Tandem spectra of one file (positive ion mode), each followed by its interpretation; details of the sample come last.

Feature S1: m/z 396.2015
133.101 (17), 171.117 (14, C13H15+), 213.127 (14, C15H17O+), 219.057 (18), 227.107 (14), 227.143 (16, C16H19O+), 229.123 (15, C15H17O2+), 241.123 (22), 255.138 (23, C17H19O2+), 259.134 (17, C16H19O3+), 269.155 (15, C18H21O2+), 273.150 (25, C17H21O3+), 283.134 (29, C18H19O3+), 287.166 (16, C18H23O3+), 297.150 (16, C19H21O3+ (CH9NO4 lost)), 301.145 (45, C18H21O4+ (C2H9NO3 lost)), 305.140 (17, C17H21O5+ (C3H9NO2 lost)), 315.161 (39, C19H23O4+ (CH7NO3 lost)), 319.156 (36, C18H23O5+ (C2H7NO2 lost)), 329.140 (26, C19H21O5+ (CH9NO2 lost)), 333.169 (42), 343.156 (35, C20H23O5+ (2 H2O + NH3 lost)), 347.151 (46, C19H23O6+ (CH7NO lost)), 361.166 (92, C20H25O6+ (H2O + NH3 lost)), 361.203 (27), 379.138 (14), 379.176 (100, C20H27O7+ (NH3 lost)), 396.204 (20, precursor)
C20H30NO7+; most likely C20H26O7 as [M+NH4]+. No structure assigned. (p = 0.95). tR 7.0 min.

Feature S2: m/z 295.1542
83.050 (7, C5H7O+), 95.086 (6, C7H11+), 107.086 (9, C8H11+), 119.086 (8, C9H11+), 121.101 (6, C9H13+), 123.081 (8, C8H11O+), 125.096 (6, C8H13O+), 133.101 (12), 151.075 (38, C9H11O2+), 153.091 (15, C9H13O2+), 157.101 (8, C12H13+), 161.096 (7, C11H13O+), 171.117 (8, C13H15+), 175.112 (11, C12H15O+), 179.070 (88, C10H11O3+), 189.128 (8, C13H17O+), 199.112 (6, C14H15O+ (C2H8O4 lost)), 203.107 (9, C13H15O2+ (C3H8O3 lost)), 207.065 (24, C11H11O4+ (C5H12O lost)), 211.097 (97, C11H15O4+ (C5H8O lost)), 217.123 (17, C14H17O2+ (C2H6O3 lost)), 231.138 (7, C15H19O2+ (CH2O2 + H2O lost)), 235.133 (22, C14H19O3+ (C2H4O2 lost)), 245.117 (10), 253.143 (7, C14H21O4+ (C2H2O lost)), 263.127 (26), 277.144 (18, C16H21O4+ (H2O lost)), 295.154 (100, precursor)
C16H23O5+; most likely C16H22O5 as [M+H]+. No structure assigned. (p = 0.76). tR 7.0 min.

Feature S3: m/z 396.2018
95.050 (15, C6H7O+), 95.086 (16, C7H11+), 107.086 (19, C8H11+), 123.081 (16, C8H11O+), 133.101 (16), 159.117 (16, C12H15+), 173.096 (17, C12H13O+), 203.106 (17, C13H15O2+), 241.122 (22), 255.139 (30, C17H19O2+), 259.134 (17, C16H19O3+), 269.153 (20), 273.149 (18, C17H21O3+), 283.134 (30, C18H19O3+), 287.128 (19, C17H19O4+), 297.149 (15, C19H21O3+ (CH9NO4 lost)), 301.144 (42, C18H21O4+ (C2H9NO3 lost)), 315.160 (45, C19H23O4+ (CH7NO3 lost)), 319.155 (31, C18H23O5+ (C2H7NO2 lost)), 329.139 (40, C19H21O5+ (CH9NO2 lost)), 333.171 (48, C19H25O5+ (CH5NO2 lost)), 343.154 (38, C20H23O5+ (2 H2O + NH3 lost)), 347.150 (41, C19H23O6+ (CH7NO lost)), 361.164 (99), 361.203 (21), 379.137 (16), 379.176 (100, C20H27O7+ (NH3 lost)), 396.205 (20, precursor)
C20H30NO7+; most likely C20H26O7 as [M+NH4]+. No structure assigned. (p = 0.97). tR 6.9 min.

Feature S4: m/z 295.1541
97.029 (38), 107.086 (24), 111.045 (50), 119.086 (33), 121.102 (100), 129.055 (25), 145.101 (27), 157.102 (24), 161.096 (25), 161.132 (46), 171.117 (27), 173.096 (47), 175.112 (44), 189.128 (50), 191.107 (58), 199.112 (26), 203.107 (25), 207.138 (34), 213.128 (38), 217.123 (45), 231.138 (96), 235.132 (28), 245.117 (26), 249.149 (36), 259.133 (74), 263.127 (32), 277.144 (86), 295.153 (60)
Not annotated. tR 6.9 min.

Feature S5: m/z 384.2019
133.101 (24), 159.117 (38, C12H15+), 171.117 (36, C13H15+), 187.112 (25, C13H15O+), 201.128 (24, C14H17O+), 215.107 (24), 215.143 (38, C15H19O+), 217.123 (24, C14H17O2+), 229.123 (30), 231.138 (29), 243.138 (45, C16H19O2+), 257.154 (30, C17H21O2+), 261.149 (23, C16H21O3+), 271.134 (41, C17H19O3+), 271.170 (39, C18H23O2+), 275.129 (23, C16H19O4+), 289.145 (57, C17H21O4+ (C2H9NO3 lost)), 299.129 (22, C18H19O4+ (CH11NO3 lost)), 303.160 (39, C18H23O4+ (CH7NO3 lost)), 307.153 (48), 317.140 (45, C18H21O5+ (CH9NO2 lost)), 321.171 (56, C18H25O5+ (CH5NO2 lost)), 331.155 (42, C19H23O5+ (2 H2O + NH3 lost)), 331.191 (30), 335.150 (62, C18H23O6+ (CH7NO lost)), 349.166 (100, C19H25O6+ (H2O + NH3 lost)), 349.203 (39), 367.177 (85, C19H27O7+ (NH3 lost))
C19H30NO7+; most likely C19H26O7 as [M+NH4]+. No structure assigned. (p = 0.97). tR 7.0 min.

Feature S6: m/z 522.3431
81.071 (4, C6H9+), 83.050 (3, C5H7O+), 91.055 (3, C7H7+), 93.070 (6, C7H9+), 95.050 (4, C6H7O+), 95.086 (4, C7H11+), 97.065 (3, C6H9O+), 105.070 (4, C8H9+), 107.086 (4, C8H11+), 109.065 (4, C7H9O+), 110.097 (53, C7H12N+), 113.060 (3, C6H9O2+), 123.081 (3, C8H11O+), 133.102 (3), 135.081 (4, C9H11O+), 147.081 (3, C10H11O+), 149.097 (3, C10H13O+), 157.102 (3, C12H13+), 161.097 (3, C11H13O+), 171.118 (3, C13H15+), 416.315 (6), 434.327 (15, C26H44NO4+ (C3H4O3 lost)), 469.226 (3), 486.320 (4), 487.187 (5), 504.333 (17, C29H46NO6+ (H2O lost)), 505.199 (6), 522.344 (100, precursor)
The ion is C29H48NO7+. (p = 0.99). tR 7.0 min.

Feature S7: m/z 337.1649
107.086 (14, C8H11+), 109.065 (12, C7H9O+), 109.101 (13, C8H13+), 119.086 (13, C9H11+), 133.101 (13), 145.101 (13), 157.101 (15, C12H13+), 159.117 (12, C12H15+), 171.117 (17, C13H15+), 185.133 (12, C14H17+), 199.112 (13, C14H15O+), 213.128 (26, C15H17O+), 217.122 (16, C14H17O2+), 231.138 (26, C15H19O2+), 241.122 (13, C16H17O2+ (C2H8O4 lost)), 245.153 (15), 255.138 (12, C17H19O2+ (CH6O4 lost)), 256.142 (12), 259.133 (100, C16H19O3+ (C2H6O3 lost)), 273.149 (21, C17H21O3+ (CH2O2 + H2O lost)), 291.160 (12, C17H23O4+ (CH2O2 lost)), 301.144 (20, C18H21O4+ (2 H2O lost)), 302.147 (34), 305.140 (12, C17H21O5+ (CH4O lost)), 319.154 (49, C18H23O5+ (H2O lost)), 319.191 (15), 320.157 (36), 337.164 (36, precursor)
C18H25O6+; most likely C18H24O6 as [M+H]+. No structure assigned. (p = 0.97). tR 7.0 min.

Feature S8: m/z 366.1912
96.081 (14), 133.101 (12), 157.101 (14, C12H13+), 163.076 (20, C10H11O2+), 168.139 (13, C10H18NO+), 178.019 (15), 181.086 (21, C10H13O3+), 197.133 (13, C15H17+), 243.138 (17, C16H19O2+), 257.153 (15, C17H21O2+), 258.081 (16), 271.134 (22, C17H19O3+ (C2H9NO3 lost)), 285.149 (31, C18H21O3+ (CH7NO3 lost)), 289.144 (18, C17H21O4+ (C2H7NO2 lost)), 294.058 (99), 299.129 (15, C18H19O4+ (CH9NO2 lost)), 303.159 (41, C18H23O4+ (CH5NO2 lost)), 313.144 (21, C19H21O4+ (2 H2O + NH3 lost)), 313.180 (14), 317.139 (16, C18H21O5+ (CH7NO lost)), 330.207 (25), 331.154 (69, C19H23O5+ (H2O + NH3 lost)), 331.191 (29), 348.105 (52), 348.218 (59), 349.165 (100, C19H25O6+ (NH3 lost)), 349.203 (16), 366.189 (34, precursor)
C19H28NO6+; most likely C19H24O6 as [M+NH4]+. No structure assigned. (p = 0.96). tR 6.9 min.

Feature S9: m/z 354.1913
89.060 (18, C4H9O2+), 133.101 (12), 143.107 (14, C8H15O2+), 145.101 (11), 159.117 (10, C12H15+), 171.117 (12, C13H15+), 213.127 (15, C15H17O+), 215.143 (11, C15H19O+), 217.123 (15, C14H17O2+), 231.102 (13), 231.138 (23, C15H19O2+), 241.123 (15, C16H17O2+), 245.118 (15, C15H17O3+), 245.154 (17, C16H21O2+), 259.133 (31, C16H19O3+ (C2H9NO3 lost)), 273.149 (29, C17H21O3+ (CH7NO3 lost)), 277.144 (21, C16H21O4+ (C2H7NO2 lost)), 287.128 (21, C17H19O4+ (CH9NO2 lost)), 291.159 (39), 301.144 (28, C18H21O4+ (2 H2O + NH3 lost)), 301.180 (13), 305.139 (34, C17H21O5+ (CH7NO lost)), 319.154 (69, C18H23O5+ (H2O + NH3 lost)), 319.191 (22), 337.128 (11), 337.165 (100, C18H25O6+ (NH3 lost)), 337.201 (11), 354.194 (18, precursor)
C18H28NO6+; most likely C18H24O6 as [M+NH4]+. No structure assigned. (p = 0.97). tR 7.0 min.

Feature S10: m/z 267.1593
93.070 (10, C7H9+), 105.070 (11, C8H9+), 107.086 (11, C8H11+), 109.065 (11, C7H9O+), 117.070 (12, C9H9+), 119.086 (19, C9H11+), 123.081 (15, C8H11O+), 131.086 (11, C10H11+), 133.101 (17), 135.081 (10, C9H11O+), 145.101 (11), 147.117 (12, C11H15+), 149.096 (15, C10H13O+), 151.076 (58, C9H11O2+), 161.096 (12, C11H13O+), 163.076 (32, C10H11O2+), 165.091 (15, C10H13O2+), 171.117 (14, C13H15+ (C2H8O4 lost)), 175.112 (12, C12H15O+ (C3H8O3 lost)), 189.128 (50, C13H17O+ (C2H6O3 lost)), 193.086 (35, C11H13O3+ (C4H10O lost)), 207.138 (40, C13H19O2+ (C2H4O2 lost)), 211.097 (30, C11H15O4+ (C4H8 lost)), 217.123 (28, C14H17O2+ (CH6O2 lost)), 231.138 (10, C15H19O2+ (2 H2O lost)), 235.133 (100, C14H19O3+ (CH4O lost)), 249.149 (37, C15H21O3+ (H2O lost)), 267.159 (91, precursor)
The ion is C15H23O4+. (p = 1.00). tR 6.9 min.

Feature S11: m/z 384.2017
119.086 (19, C9H11+), 149.096 (21, C10H13O+), 159.117 (17, C12H15+), 173.096 (16, C12H13O+), 201.128 (16, C14H17O+), 203.107 (18, C13H15O2+), 229.122 (24), 243.138 (31, C16H19O2+), 247.133 (24, C15H19O3+), 257.154 (20, C17H21O2+), 261.149 (24, C16H21O3+), 271.133 (35, C17H19O3+), 275.128 (20, C16H19O4+), 285.149 (21, C18H21O3+ (CH9NO4 lost)), 289.144 (45, C17H21O4+ (C2H9NO3 lost)), 293.138 (16, C16H21O5+ (C3H9NO2 lost)), 299.128 (21, C18H19O4+ (CH11NO3 lost)), 303.160 (41, C18H23O4+ (CH7NO3 lost)), 307.155 (28, C17H23O5+ (C2H7NO2 lost)), 317.139 (32, C18H21O5+ (CH9NO2 lost)), 321.170 (40, C18H25O5+ (CH5NO2 lost)), 331.154 (52, C19H23O5+ (2 H2O + NH3 lost)), 331.191 (26), 335.149 (51, C18H23O6+ (CH7NO lost)), 349.165 (100, C19H25O6+ (H2O + NH3 lost)), 349.202 (24), 367.137 (20), 367.176 (66, C19H27O7+ (NH3 lost))
C19H30NO7+; most likely C19H26O7 as [M+NH4]+. No structure assigned. (p = 0.92). tR 6.9 min.

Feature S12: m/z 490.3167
79.055 (1), 81.034 (3), 81.070 (3), 82.066 (3), 91.055 (3), 93.070 (6, C7H9+), 95.050 (1), 95.073 (1), 95.086 (1), 105.070 (2), 107.086 (1), 108.081 (1), 109.065 (2), 110.097 (100, C7H12N+), 135.081 (1), 150.128 (3), 151.075 (1), 161.096 (1), 332.258 (1), 416.316 (9, C26H42NO3+ (C2H2O3 lost)), 444.311 (2), 454.295 (2), 462.322 (2), 472.306 (34, C28H42NO5+ (H2O lost)), 490.316 (82, precursor)
The ion is C28H44NO6+. (p = 1.00). tR 7.0 min.

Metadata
Source given for the study: environmental samples
Mass spectrometer: Q Exactive
Preparation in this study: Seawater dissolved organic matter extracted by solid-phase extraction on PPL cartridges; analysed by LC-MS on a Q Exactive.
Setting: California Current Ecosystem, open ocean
Extract: solid-phase extraction, PPL cartridge
Material: seawater dissolved organic matter
Project: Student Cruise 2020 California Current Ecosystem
Tags: DOM, Ocean, CCE
Accession: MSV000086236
